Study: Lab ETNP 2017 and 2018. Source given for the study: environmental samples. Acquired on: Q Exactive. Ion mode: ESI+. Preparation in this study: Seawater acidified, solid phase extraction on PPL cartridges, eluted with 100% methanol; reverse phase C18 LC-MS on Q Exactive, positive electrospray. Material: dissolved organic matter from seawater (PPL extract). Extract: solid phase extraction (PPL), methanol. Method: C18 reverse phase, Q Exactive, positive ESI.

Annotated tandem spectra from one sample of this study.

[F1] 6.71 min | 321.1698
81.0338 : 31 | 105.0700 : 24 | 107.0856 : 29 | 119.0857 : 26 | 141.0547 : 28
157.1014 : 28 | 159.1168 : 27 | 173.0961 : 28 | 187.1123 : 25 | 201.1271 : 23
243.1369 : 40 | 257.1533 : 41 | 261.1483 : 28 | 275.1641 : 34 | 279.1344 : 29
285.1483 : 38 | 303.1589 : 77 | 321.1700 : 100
Composition C18H25O5+; not identified further. Confidence 1.00.
Annotated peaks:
321.1700 precursor
303.1589 C18H23O4+ (H2O lost)
285.1483 C18H21O3+ (2 H2O lost)
275.1641 C17H23O3+ (CH2O2 lost)
261.1483 C16H21O3+ (C2H4O2 lost)
257.1533 C17H21O2+ (CH2O2 + H2O lost)
243.1369 C16H19O2+ (C2H6O3 lost)
201.1271 C14H17O+
187.1123 C13H15O+
173.0961 C12H13O+
159.1168 C12H15+
157.1014 C12H13+
141.0547 C7H9O3+
119.0857 C9H11+
107.0856 C8H11+
105.0700 C8H9+
81.0338 C5H5O+

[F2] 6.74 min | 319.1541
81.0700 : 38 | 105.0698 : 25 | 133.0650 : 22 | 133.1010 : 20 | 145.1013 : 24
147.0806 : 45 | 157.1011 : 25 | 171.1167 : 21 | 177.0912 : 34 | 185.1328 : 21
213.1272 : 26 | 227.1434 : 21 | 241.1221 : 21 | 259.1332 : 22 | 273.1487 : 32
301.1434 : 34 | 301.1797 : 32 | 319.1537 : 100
Composition C18H23O5+; not identified further. Confidence 1.00.
Annotated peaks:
319.1537 precursor
301.1434 C18H21O4+ (H2O lost)
273.1487 C17H21O3+ (CH2O2 lost)
259.1332 C16H19O3+ (C2H4O2 lost)
241.1221 C16H17O2+ (C2H6O3 lost)
227.1434 C16H19O+ (C2H4O4 lost)
213.1272 C15H17O+
185.1328 C14H17+
177.0912 C11H13O2+
171.1167 C13H15+
157.1011 C12H13+
147.0806 C10H11O+
133.0650 C9H9O+
105.0698 C8H9+
81.0700 C6H9+

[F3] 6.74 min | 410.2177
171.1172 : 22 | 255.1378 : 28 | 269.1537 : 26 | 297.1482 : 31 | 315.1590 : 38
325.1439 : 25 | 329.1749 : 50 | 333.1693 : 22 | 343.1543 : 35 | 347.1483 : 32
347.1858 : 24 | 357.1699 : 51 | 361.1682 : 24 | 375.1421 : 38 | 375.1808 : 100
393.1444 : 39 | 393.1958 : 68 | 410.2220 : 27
Ion C21H32NO7+, likely [M+NH4]+ of C21H28O7; structure open. Confidence 0.94.
Annotated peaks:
410.2220 precursor
375.1808 C21H27O6+ (H2O + NH3 lost)
357.1699 C21H25O5+ (2 H2O + NH3 lost)
347.1858 C20H27O5+ (CH5NO2 lost)
347.1483 C19H23O6+ (C2H9NO lost)
343.1543 C20H23O5+ (CH9NO2 lost)
333.1693 C19H25O5+ (C2H7NO2 lost)
329.1749 C20H25O4+ (CH7NO3 lost)
325.1439 C20H21O4+ (CH11NO3 lost)
315.1590 C19H23O4+ (C2H9NO3 lost)
297.1482 C19H21O3+
269.1537 C18H21O2+
171.1172 C13H15+

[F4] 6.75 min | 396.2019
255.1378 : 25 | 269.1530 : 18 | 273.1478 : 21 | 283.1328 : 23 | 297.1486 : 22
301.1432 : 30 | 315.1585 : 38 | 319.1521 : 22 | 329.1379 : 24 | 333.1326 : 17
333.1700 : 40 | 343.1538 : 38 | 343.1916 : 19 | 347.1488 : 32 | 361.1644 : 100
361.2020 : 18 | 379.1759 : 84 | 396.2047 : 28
Ion C20H30NO7+, likely [M+NH4]+ of C20H26O7; structure open. Confidence 0.96.
Annotated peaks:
396.2047 precursor
379.1759 C20H27O7+ (NH3 lost)
361.1644 C20H25O6+ (H2O + NH3 lost)
347.1488 C19H23O6+ (CH7NO lost)
343.1538 C20H23O5+ (2 H2O + NH3 lost)
333.1700 C19H25O5+ (CH5NO2 lost)
333.1326 C18H21O6+ (C2H9NO lost)
329.1379 C19H21O5+ (CH9NO2 lost)
315.1585 C19H23O4+ (CH7NO3 lost)
301.1432 C18H21O4+ (C2H9NO3 lost)
297.1486 C19H21O3+ (CH9NO4 lost)
283.1328 C18H19O3+
273.1478 C17H21O3+
269.1530 C18H21O2+
255.1378 C17H19O2+

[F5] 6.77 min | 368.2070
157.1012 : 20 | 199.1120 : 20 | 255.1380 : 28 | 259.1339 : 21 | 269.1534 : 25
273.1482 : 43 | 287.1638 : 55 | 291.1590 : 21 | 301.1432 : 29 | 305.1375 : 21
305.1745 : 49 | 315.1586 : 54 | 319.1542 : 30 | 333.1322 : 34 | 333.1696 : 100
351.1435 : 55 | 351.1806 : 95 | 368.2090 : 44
Ion C19H30NO6+, likely [M+NH4]+ of C19H26O6; structure open. Confidence 0.97.
Annotated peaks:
368.2090 precursor
351.1806 C19H27O6+ (NH3 lost)
333.1696 C19H25O5+ (H2O + NH3 lost)
319.1542 C18H23O5+ (CH7NO lost)
315.1586 C19H23O4+ (2 H2O + NH3 lost)
305.1745 C18H25O4+ (CH5NO2 lost)
305.1375 C17H21O5+ (C2H9NO lost)
301.1432 C18H21O4+ (CH9NO2 lost)
291.1590 C17H23O4+ (C2H7NO2 lost)
287.1638 C18H23O3+ (CH7NO3 lost)
273.1482 C17H21O3+ (C2H9NO3 lost)
269.1534 C18H21O2+ (CH9NO4 lost)
259.1339 C16H19O3+
255.1380 C17H19O2+
199.1120 C14H15O+
157.1012 C12H13+

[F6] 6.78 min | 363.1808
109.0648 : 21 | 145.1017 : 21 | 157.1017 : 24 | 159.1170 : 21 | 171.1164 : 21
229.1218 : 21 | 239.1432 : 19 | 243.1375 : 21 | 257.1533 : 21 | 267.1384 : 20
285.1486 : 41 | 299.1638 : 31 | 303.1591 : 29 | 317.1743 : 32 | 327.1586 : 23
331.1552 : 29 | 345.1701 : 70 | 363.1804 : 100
Composition C20H27O6+; not identified further. Confidence 1.00.
Annotated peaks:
363.1804 precursor
345.1701 C20H25O5+ (H2O lost)
331.1552 C19H23O5+ (CH4O lost)
327.1586 C20H23O4+ (2 H2O lost)
317.1743 C19H25O4+ (CH2O2 lost)
303.1591 C18H23O4+ (C2H4O2 lost)
299.1638 C19H23O3+ (CH2O2 + H2O lost)
285.1486 C18H21O3+ (C2H6O3 lost)
267.1384 C18H19O2+ (C2H8O4 lost)
257.1533 C17H21O2+
243.1375 C16H19O2+
239.1432 C17H19O+
229.1218 C15H17O2+
171.1164 C13H15+
159.1170 C12H15+
157.1017 C12H13+
109.0648 C7H9O+

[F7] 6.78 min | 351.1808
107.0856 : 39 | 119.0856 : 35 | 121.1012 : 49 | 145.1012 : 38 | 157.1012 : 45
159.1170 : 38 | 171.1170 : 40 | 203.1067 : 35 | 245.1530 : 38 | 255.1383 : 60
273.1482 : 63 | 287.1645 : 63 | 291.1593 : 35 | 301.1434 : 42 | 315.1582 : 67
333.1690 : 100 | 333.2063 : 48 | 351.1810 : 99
Composition C19H27O6+; not identified further. Confidence 1.00.
Annotated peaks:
351.1810 precursor
333.1690 C19H25O5+ (H2O lost)
315.1582 C19H23O4+ (2 H2O lost)
301.1434 C18H21O4+ (CH6O2 lost)
291.1593 C17H23O4+ (C2H4O2 lost)
287.1645 C18H23O3+ (CH2O2 + H2O lost)
273.1482 C17H21O3+ (C2H6O3 lost)
255.1383 C17H19O2+ (C2H8O4 lost)
245.1530 C16H21O2+
203.1067 C13H15O2+
171.1170 C13H15+
159.1170 C12H15+
157.1012 C12H13+
119.0856 C9H11+
107.0856 C8H11+

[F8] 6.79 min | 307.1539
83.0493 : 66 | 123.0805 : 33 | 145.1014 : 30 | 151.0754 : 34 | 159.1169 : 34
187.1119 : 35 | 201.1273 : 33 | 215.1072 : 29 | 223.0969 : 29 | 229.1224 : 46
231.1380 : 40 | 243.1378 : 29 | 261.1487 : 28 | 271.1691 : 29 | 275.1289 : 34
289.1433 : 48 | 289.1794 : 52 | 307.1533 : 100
Composition C17H23O5+; not identified further. Confidence 1.00.
Annotated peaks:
307.1533 precursor
289.1433 C17H21O4+ (H2O lost)
275.1289 C16H19O4+ (CH4O lost)
261.1487 C16H21O3+ (CH2O2 lost)
243.1378 C16H19O2+ (CH2O2 + H2O lost)
231.1380 C15H19O2+ (C2H4O3 lost)
229.1224 C15H17O2+ (C2H6O3 lost)
223.0969 C12H15O4+ (C5H8O lost)
215.1072 C14H15O2+ (C3H8O3 lost)
201.1273 C14H17O+
187.1119 C13H15O+
159.1169 C12H15+
151.0754 C9H11O2+
123.0805 C8H11O+
83.0493 C5H7O+
Candidates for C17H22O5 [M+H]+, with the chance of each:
Tenulin, CC1CC2OC(=O)C3(C)C2C(OC3(C)O)C2(C)C(=O)C=CC12: 0.11
none of these: 0.89

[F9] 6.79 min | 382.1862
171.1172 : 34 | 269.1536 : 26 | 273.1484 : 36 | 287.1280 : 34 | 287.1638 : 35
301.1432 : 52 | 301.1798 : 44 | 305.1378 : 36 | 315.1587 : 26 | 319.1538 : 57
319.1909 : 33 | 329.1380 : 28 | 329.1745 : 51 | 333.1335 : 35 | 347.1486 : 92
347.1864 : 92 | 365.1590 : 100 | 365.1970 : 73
Ion C19H28NO7+, likely [M+NH4]+ of C19H24O7; structure open. Confidence 0.93.
Annotated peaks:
365.1590 C19H25O7+ (NH3 lost)
347.1486 C19H23O6+ (H2O + NH3 lost)
333.1335 C18H21O6+ (CH7NO lost)
329.1380 C19H21O5+ (2 H2O + NH3 lost)
319.1538 C18H23O5+ (CH5NO2 lost)
305.1378 C17H21O5+ (C2H7NO2 lost)
301.1432 C18H21O4+ (CH7NO3 lost)
287.1638 C18H23O3+ (CH5NO4 lost)
287.1280 C17H19O4+ (C2H9NO3 lost)
273.1484 C17H21O3+
269.1536 C18H21O2+
171.1172 C13H15+

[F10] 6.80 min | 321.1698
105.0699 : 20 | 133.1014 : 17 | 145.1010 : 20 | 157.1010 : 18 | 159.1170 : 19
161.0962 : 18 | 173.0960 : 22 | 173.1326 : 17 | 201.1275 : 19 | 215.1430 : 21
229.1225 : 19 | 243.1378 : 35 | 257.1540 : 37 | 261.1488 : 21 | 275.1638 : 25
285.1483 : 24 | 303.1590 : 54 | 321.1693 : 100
Composition C18H25O5+; not identified further. Confidence 1.00.
Annotated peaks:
321.1693 precursor
303.1590 C18H23O4+ (H2O lost)
285.1483 C18H21O3+ (2 H2O lost)
275.1638 C17H23O3+ (CH2O2 lost)
261.1488 C16H21O3+ (C2H4O2 lost)
257.1540 C17H21O2+ (CH2O2 + H2O lost)
243.1378 C16H19O2+ (C2H6O3 lost)
229.1225 C15H17O2+ (C3H8O3 lost)
215.1430 C15H19O+
201.1275 C14H17O+
173.1326 C13H17+
173.0960 C12H13O+
161.0962 C11H13O+
159.1170 C12H15+
157.1010 C12H13+
105.0699 C8H9+

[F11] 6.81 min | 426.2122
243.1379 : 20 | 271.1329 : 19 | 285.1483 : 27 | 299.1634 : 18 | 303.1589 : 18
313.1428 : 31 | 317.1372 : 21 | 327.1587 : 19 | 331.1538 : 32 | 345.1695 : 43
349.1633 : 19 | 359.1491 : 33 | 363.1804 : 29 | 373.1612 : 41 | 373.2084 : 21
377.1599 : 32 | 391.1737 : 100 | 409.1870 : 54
Composition C21H32NO8+; not identified further. Confidence 1.00.
Annotated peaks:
409.1870 C21H29O8+ (NH3 lost)
391.1737 C21H27O7+ (H2O + NH3 lost)
377.1599 C20H25O7+ (CH7NO lost)
373.2084 C18H31NO7+•
363.1804 C20H27O6+ (CH5NO2 lost)
359.1491 C20H23O6+ (CH9NO2 lost)
349.1633 C19H25O6+ (C2H7NO2 lost)
345.1695 C20H25O5+ (CH7NO3 lost)
331.1538 C19H23O5+ (C2H9NO3 lost)
327.1587 C20H23O4+ (CH9NO4 lost)
317.1372 C18H21O5+
313.1428 C19H21O4+
303.1589 C18H23O4+
299.1634 C19H23O3+
285.1483 C18H21O3+
243.1379 C16H19O2+

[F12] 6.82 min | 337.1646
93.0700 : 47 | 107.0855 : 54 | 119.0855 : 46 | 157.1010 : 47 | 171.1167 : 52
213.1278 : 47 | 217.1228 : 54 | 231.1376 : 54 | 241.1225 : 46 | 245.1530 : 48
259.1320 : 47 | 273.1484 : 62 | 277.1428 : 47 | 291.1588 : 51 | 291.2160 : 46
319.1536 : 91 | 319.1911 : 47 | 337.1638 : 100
Composition C18H25O6+; not identified further. Confidence 1.00.
Annotated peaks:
337.1638 precursor
319.1536 C18H23O5+ (H2O lost)
291.1588 C17H23O4+ (CH2O2 lost)
277.1428 C16H21O4+ (C2H4O2 lost)
273.1484 C17H21O3+ (CH2O2 + H2O lost)
259.1320 C16H19O3+ (C2H6O3 lost)
245.1530 C16H21O2+ (C2H4O4 lost)
241.1225 C16H17O2+ (C2H8O4 lost)
231.1376 C15H19O2+
217.1228 C14H17O2+
213.1278 C15H17O+
171.1167 C13H15+
157.1010 C12H13+
119.0855 C9H11+
107.0855 C8H11+
93.0700 C7H9+
